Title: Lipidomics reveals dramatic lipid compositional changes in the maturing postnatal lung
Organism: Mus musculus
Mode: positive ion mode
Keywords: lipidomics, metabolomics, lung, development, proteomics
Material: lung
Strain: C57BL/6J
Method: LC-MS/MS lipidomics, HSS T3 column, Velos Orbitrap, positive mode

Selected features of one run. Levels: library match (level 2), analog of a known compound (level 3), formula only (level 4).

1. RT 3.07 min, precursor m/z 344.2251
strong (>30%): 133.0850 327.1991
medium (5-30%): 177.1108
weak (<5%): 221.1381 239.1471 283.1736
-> [M+NH4]+ of C14H30O8: heptaethylene glycol, OCCOCCOCCOCCOCCOCCOCCO. Class: Organooxygen compounds. (p = 0.99).
Annotated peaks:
327.1991 C14H31O8+ (loss of NH3)
283.1736 C12H27O7+ (*OCCOCCOCCOCCOCCOCCO)
239.1471 C10H23O6+ (*OCCOCCOCCOCCOCCO)
177.1108 C8H17O4+ (*CCOCCOCCOCCO)
133.0850 C6H13O3+ (*CCOCCOCCO)
Ranked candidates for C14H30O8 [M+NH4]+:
heptaethylene glycol, OCCOCCOCCOCCOCCOCCOCCO, p=0.99
other, p=0.01

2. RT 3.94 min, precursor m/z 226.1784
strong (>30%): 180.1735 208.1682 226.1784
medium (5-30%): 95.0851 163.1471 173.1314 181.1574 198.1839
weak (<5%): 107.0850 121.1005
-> Composition C13H24NO2+; not identified further. (p = 1.00).
Annotated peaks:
226.1784 C13H24NO2+ precursor
208.1682 C13H22NO+ (loss of H2O)
198.1839 C12H24NO+ (loss of CO)
181.1574 C12H21O+ (loss of CH3NO)
180.1735 C12H22N+ (loss of CH2O2)
173.1314 C13H17+ (loss of 2 H2O + NH3)
163.1471 C12H19+ (loss of CH5NO2)
121.1005 C9H13+ (loss of C4H11NO2)
107.0850 C8H11+ (loss of C5H13NO2)
95.0851 C7H11+ (loss of C6H13NO2)

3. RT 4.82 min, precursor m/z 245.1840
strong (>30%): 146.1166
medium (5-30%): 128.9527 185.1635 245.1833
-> Ion C12H25N2O3+, likely [M+H]+ of C12H24N2O3; structure open. Class: Carboxylic acids and derivatives. (p = 0.98).
Annotated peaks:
245.1833 C12H25N2O3+ precursor
185.1635 C10H21N2O+ (loss of C2H4O2)
146.1166 C7H16NO2+ (loss of C5H9NO)

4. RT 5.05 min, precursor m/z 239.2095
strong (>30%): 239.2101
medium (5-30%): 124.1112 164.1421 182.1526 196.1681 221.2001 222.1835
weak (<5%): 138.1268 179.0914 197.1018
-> Composition C14H27N2O+; not identified further. (p = 0.95).
Annotated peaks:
239.2101 C14H27N2O+ precursor
222.1835 C14H24NO+ (loss of NH3)
221.2001 C14H25N2+ (loss of H2O)
196.1681 C12H22NO+ (loss of C2H5N)
182.1526 C11H20NO+ (loss of C3H7N)
164.1421 C11H18N+ (loss of C3H9NO)
138.1268 C9H16N+ (loss of C5H11NO)
124.1112 C8H14N+ (loss of C6H13NO)

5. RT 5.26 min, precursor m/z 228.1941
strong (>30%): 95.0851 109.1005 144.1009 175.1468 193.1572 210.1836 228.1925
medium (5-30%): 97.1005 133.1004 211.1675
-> Composition C13H26NO2+; not identified further. Class: Fatty Acyls. (p = 1.00).
Annotated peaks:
228.1925 C13H26NO2+ precursor
211.1675 C13H23O2+ (loss of NH3)
210.1836 C13H24NO+ (loss of H2O)
193.1572 C13H21O+ (loss of H2O + NH3)
175.1468 C13H19+ (loss of 2 H2O + NH3)
144.1009 C7H14NO2+ (loss of C6H12)
133.1004 C10H13+ (loss of C3H13NO2)
109.1005 C8H13+ (loss of C5H13NO2)
97.1005 C7H13+ (loss of C6H13NO2)
95.0851 C7H11+ (loss of C6H15NO2)

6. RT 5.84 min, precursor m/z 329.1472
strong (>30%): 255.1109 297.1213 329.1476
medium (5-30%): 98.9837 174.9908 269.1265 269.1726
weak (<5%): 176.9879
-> Ion C18H21N2O4+, likely [M+H]+ of C18H20N2O4; structure open. (p = 0.94).
Annotated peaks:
329.1476 C18H21N2O4+ precursor
297.1213 C17H17N2O3+ (loss of CH4O)
269.1265 C16H17N2O2+ (loss of C2H4O2)
255.1109 C15H15N2O2+ (loss of C3H6O2)
Ranked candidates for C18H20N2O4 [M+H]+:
C=CC1=C(C)C(=O)NC1=Cc1[nH]c(C=O)c(CCC(=O)OC)c1C, p=0.07
CCC1=C2CCc3c([nH]c(C=O)c3CCC(=O)OC)C=C2NC1=O, p=0.07
C=CC1=C(C)C(=Cc2[nH]c(C=O)c(CCC(=O)OC)c2C)NC1=O, p=0.07
other, p=0.79

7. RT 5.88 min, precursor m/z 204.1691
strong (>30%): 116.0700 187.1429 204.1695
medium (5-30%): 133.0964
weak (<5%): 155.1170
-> Composition C9H22N3O2+; not identified further. (p = 0.99).
Annotated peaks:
204.1695 C9H22N3O2+ precursor
187.1429 C9H19N2O2+ (loss of NH3)
155.1170 C8H15N2O+ (loss of CH7NO)
133.0964 C5H13N2O2+ (loss of C4H9N)
116.0700 C5H10NO2+ (loss of C4H12N2)
Ranked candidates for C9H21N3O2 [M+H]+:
methyl N-[3-(4-aminobutylamino)propyl]carbamate, COC(=O)NCCCNCCCCN, p=0.10
NCCCNCCCCNC(=O)CO (in silico), p=0.03
methyl N-[4-(3-aminopropylamino)butyl]carbamate, COC(=O)NCCCCNCCCN (in silico), p=0.03
other, p=0.84

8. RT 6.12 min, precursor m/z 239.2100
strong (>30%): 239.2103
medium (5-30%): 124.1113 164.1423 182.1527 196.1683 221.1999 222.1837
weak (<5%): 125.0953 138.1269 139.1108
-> Ion C14H27N2O+, likely [M+H]+ of C14H26N2O; structure open. (p = 0.72).
Annotated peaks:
239.2103 C14H27N2O+ precursor
222.1837 C14H24NO+ (loss of NH3)
221.1999 C14H25N2+ (loss of H2O)
196.1683 C12H22NO+ (loss of C2H5N)
182.1527 C11H20NO+ (loss of C3H7N)
164.1423 C11H18N+ (loss of C3H9NO)
139.1108 C9H15O+ (loss of C5H12N2)
138.1269 C9H16N+ (loss of C5H11NO)
125.0953 C8H13O+ (loss of C6H14N2)
124.1113 C8H14N+ (loss of C6H13NO)

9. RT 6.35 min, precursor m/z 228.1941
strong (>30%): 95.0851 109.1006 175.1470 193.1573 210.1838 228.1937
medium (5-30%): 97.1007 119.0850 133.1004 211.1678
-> Composition C13H26NO2+; not identified further. Class: Fatty Acyls. (p = 1.00).
Annotated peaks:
228.1937 C13H26NO2+ precursor
211.1678 C13H23O2+ (loss of NH3)
210.1838 C13H24NO+ (loss of H2O)
193.1573 C13H21O+ (loss of H2O + NH3)
175.1470 C13H19+ (loss of 2 H2O + NH3)
133.1004 C10H13+ (loss of C3H13NO2)
119.0850 C9H11+ (loss of C4H15NO2)
109.1006 C8H13+ (loss of C5H13NO2)
97.1007 C7H13+ (loss of C6H13NO2)
95.0851 C7H11+ (loss of C6H15NO2)

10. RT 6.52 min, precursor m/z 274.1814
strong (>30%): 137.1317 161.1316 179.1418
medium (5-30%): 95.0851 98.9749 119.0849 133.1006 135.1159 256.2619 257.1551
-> Composition C14H28NO2S+; not identified further. (p = 0.96).
Annotated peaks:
257.1551 C14H25O2S+ (loss of NH3)
179.1418 C12H19O+ (loss of C2H9NOS)
161.1316 C12H17+ (loss of C2H11NO2S)
137.1317 C10H17+ (loss of C4H11NO2S)
135.1159 C10H15+ (loss of C4H13NO2S)
133.1006 C10H13+ (loss of C4H15NO2S)
119.0849 C9H11+ (loss of C5H17NO2S)
95.0851 C7H11+ (loss of C7H17NO2S)

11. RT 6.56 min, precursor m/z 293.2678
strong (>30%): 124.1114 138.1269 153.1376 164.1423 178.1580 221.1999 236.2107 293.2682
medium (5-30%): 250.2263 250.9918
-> Ion C17H33N4+, likely [M+H]+ of C17H32N4; structure open. (p = 0.95).
Annotated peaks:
293.2682 C17H33N4+ precursor
250.2263 C15H28N3+ (loss of C2H5N)
236.2107 C14H26N3+ (loss of C3H7N)
221.1999 C14H25N2+ (loss of C3H8N2)
178.1580 C12H20N+ (loss of C5H13N3)
164.1423 C11H18N+ (loss of C6H15N3)
153.1376 C9H17N2+ (loss of C8H16N2)
138.1269 C9H16N+ (loss of C8H17N3)
124.1114 C8H14N+ (loss of C9H19N3)

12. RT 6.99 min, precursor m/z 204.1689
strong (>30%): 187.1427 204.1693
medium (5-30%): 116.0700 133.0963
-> Composition C9H22N3O2+; not identified further. (p = 0.99).
Annotated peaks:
204.1693 C9H22N3O2+ precursor
187.1427 C9H19N2O2+ (loss of NH3)
133.0963 C5H13N2O2+ (loss of C4H9N)
116.0700 C5H10NO2+ (loss of C4H12N2)
Ranked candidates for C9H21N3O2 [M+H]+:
methyl N-[3-(4-aminobutylamino)propyl]carbamate, COC(=O)NCCCNCCCCN, p=0.10
NCCCNCCCCNC(=O)CO (in silico), p=0.03
methyl N-[4-(3-aminopropylamino)butyl]carbamate, COC(=O)NCCCCNCCCN (in silico), p=0.03
other, p=0.84

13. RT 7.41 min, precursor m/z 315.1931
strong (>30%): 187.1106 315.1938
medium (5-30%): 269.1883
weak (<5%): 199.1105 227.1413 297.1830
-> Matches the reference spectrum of 1,4a-dimethyl-9-oxo-7-propan-2-yl-3,4,10,10a-tetrahydro-2H-phenanthrene-1-carboxylic acid. Formula C20H26O3, ion [M+H]+, structure CC1(C(=O)O)CCCC2(C)c3ccc(C(C)C)cc3C(=O)CC12. (Lipids and lipid-like molecules / Prenol lipids).
Annotated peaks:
315.1938 C20H27O3+ precursor
269.1883 C19H25O+ (loss of CH2O2)
227.1413 C16H19O+ (loss of C4H8O2)
199.1105 C14H15O+ (loss of C6H12O2)
187.1106 C13H15O+ (loss of C7H12O2)

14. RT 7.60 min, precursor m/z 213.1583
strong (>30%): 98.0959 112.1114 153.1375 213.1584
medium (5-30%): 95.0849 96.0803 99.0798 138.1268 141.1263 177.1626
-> Composition C11H21N2O2+; not identified further. (p = 0.99).
Annotated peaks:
213.1584 C11H21N2O2+ precursor
153.1375 C9H17N2+ (loss of C2H4O2)
141.1263 C9H17O+ (loss of C2H4N2O)
138.1268 C9H16N+ (loss of C2H5NO2)
112.1114 C7H14N+ (loss of C4H7NO2)
99.0798 C6H11O+ (loss of C5H10N2O)
98.0959 C6H12N+ (loss of C5H9NO2)
96.0803 C6H10N+ (loss of C5H11NO2)
95.0849 C7H11+ (loss of C4H10N2O2)

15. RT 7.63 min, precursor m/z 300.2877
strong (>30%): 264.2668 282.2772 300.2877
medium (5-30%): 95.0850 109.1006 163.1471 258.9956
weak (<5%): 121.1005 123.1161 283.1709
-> Ion C18H38NO2+, likely [M+H]+ of C18H37NO2; structure open. (p = 0.96).
Annotated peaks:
300.2877 C18H38NO2+ precursor
282.2772 C18H36NO+ (loss of H2O)
264.2668 C18H34N+ (loss of 2 H2O)
163.1471 C12H19+ (loss of C6H19NO2)
123.1161 C9H15+ (loss of C9H23NO2)
121.1005 C9H13+ (loss of C9H25NO2)
109.1006 C8H13+ (loss of C10H25NO2)
95.0850 C7H11+

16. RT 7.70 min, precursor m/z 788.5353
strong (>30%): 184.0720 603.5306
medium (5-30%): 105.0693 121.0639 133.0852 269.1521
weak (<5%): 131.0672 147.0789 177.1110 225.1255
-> Fragments are those of a phosphatidylserine. Mass fits PS 36:2, C42H78NO10P, as [M+H]+.
Annotated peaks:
603.5306 C39H71O4+ (loss of C3H8NO6P)
269.1521 C18H21O2+
225.1255 C16H17O+
147.0789 C10H11O+
121.0639 C8H9O+
105.0693 C8H9+

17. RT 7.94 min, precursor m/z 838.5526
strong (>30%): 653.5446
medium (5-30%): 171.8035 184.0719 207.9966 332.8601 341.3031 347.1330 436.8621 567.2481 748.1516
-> PS 40:5, C46H80NO10P, [M+H]+; phosphatidylserine by its class-specific fragments. Sum composition; the individual chains are not resolved.
Annotated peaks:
341.3031 C21H41O3+

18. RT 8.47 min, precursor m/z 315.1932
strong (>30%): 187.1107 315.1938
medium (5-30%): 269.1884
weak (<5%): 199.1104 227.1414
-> Level 2: 1,4a-dimethyl-9-oxo-7-propan-2-yl-3,4,10,10a-tetrahydro-2H-phenanthrene-1-carboxylic acid | C20H26O3 | [M+H]+ | C1CCC(C)(C(=O)O)C2CC(=O)c3cc(C(C)C)ccc3C12C. Compound class: Prenol lipids.
Annotated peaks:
315.1938 C20H27O3+ precursor
269.1884 C19H25O+ (loss of CH2O2)
227.1414 C16H19O+ (loss of C4H8O2)
199.1104 C14H15O+ (loss of C6H12O2)
187.1107 C13H15O+ (loss of C7H12O2)

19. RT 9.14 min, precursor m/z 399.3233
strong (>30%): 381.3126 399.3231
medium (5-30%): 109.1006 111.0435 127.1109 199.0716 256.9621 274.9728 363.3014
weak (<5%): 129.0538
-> Precursor ion composition C27H43O2+; no structure assigned.
Annotated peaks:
399.3231 C27H43O2+ precursor
381.3126 C27H41O+ (loss of H2O)
363.3014 C27H39+ (loss of 2 H2O)
127.1109 C8H15O+
111.0435 C6H7O2+
109.1006 C8H13+

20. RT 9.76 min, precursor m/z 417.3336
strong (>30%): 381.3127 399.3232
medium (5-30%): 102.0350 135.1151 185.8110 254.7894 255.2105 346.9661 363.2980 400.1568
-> Ion C27H45O3+, likely [M+H]+ of C27H44O3; structure open. Class: Steroids and steroid derivatives. (p = 0.92).
Annotated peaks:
399.3232 C27H43O2+ (loss of H2O)
381.3127 C27H41O+ (loss of 2 H2O)
135.1151 C10H15+
Ranked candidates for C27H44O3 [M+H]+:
CC(CCCC(C)(C)O)C1CC(=O)C2=C3CCC4CC(O)CCC4(C)C3CCC21C, p=0.29
CC(C)C(O)CCC(C)C1CC(=O)C2=C3CCC4CC(O)CCC4(C)C3CCC21C, p=0.12
DHCEO, CC(C)CCCC(C)C1CCC2C3=CC(=O)C4(O)CC(O)CCC4(C)C3CCC21C, p=0.06
other, p=0.53
